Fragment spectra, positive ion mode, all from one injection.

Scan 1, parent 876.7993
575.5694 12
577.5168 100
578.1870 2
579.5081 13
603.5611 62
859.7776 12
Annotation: Ion formula probably C55H106NO6+. tR 28.2 min.
Peak assignments: 859.7776 C55H103O6+; 577.5168 C37H69O4+

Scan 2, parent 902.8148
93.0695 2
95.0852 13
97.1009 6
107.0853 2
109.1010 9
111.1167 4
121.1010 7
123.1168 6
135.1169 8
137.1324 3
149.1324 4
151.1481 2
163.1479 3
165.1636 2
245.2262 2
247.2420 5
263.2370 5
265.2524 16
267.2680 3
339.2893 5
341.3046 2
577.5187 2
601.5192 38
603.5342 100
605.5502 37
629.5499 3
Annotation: Lipid: TG 54:3 (C57H104O6, [M+NH4]+). tR 28.2 min.
Peak assignments: 605.5502 C39H73O4+; 603.5342 C39H71O4+; 601.5192 C39H69O4+; 339.2893 C21H39O3+; 265.2524 C18H33O+; 263.2370 C18H31O+; 247.2420 C18H31+; 149.1324 C11H17+; 135.1169 C10H15+; 123.1168 C9H15+; 121.1010 C9H13+; 111.1167 C8H15+; 109.1010 C8H13+; 97.1009 C7H13+; 95.0852 C7H11+

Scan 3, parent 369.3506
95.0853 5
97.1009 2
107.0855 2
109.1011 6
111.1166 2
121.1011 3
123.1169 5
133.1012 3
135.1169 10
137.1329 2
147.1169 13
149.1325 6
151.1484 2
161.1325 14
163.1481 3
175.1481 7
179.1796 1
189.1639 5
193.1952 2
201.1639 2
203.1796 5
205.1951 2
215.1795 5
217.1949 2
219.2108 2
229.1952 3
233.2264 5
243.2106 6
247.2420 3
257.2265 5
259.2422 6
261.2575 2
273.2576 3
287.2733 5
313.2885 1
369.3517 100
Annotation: The ion is C27H45+. tR 28.2 min.
Peak assignments: 369.3517 C27H45+ (precursor); 313.2885 C23H37+; 287.2733 C21H35+; 273.2576 C20H33+; 261.2575 C19H33+; 259.2422 C19H31+; 257.2265 C19H29+; 247.2420 C18H31+; 243.2106 C18H27+; 233.2264 C17H29+; 229.1952 C17H25+; 219.2108 C16H27+; 217.1949 C16H25+; 215.1795 C16H23+; 205.1951 C15H25+; 203.1796 C15H23+; 201.1639 C15H21+; 193.1952 C14H25+; 189.1639 C14H21+; 179.1796 C13H23+; 175.1481 C13H19+; 163.1481 C12H19+; 161.1325 C12H17+; 151.1484 C11H19+; 149.1325 C11H17+; 147.1169 C11H15+; 137.1329 C10H17+; 135.1169 C10H15+; 133.1012 C10H13+; 123.1169 C9H15+; 121.1011 C9H13+; 111.1166 C8H15+; 109.1011 C8H13+; 107.0855 C8H11+; 97.1009 C7H13+; 95.0853 C7H11+

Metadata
Acquired on: LTQ Velos ETD
Sample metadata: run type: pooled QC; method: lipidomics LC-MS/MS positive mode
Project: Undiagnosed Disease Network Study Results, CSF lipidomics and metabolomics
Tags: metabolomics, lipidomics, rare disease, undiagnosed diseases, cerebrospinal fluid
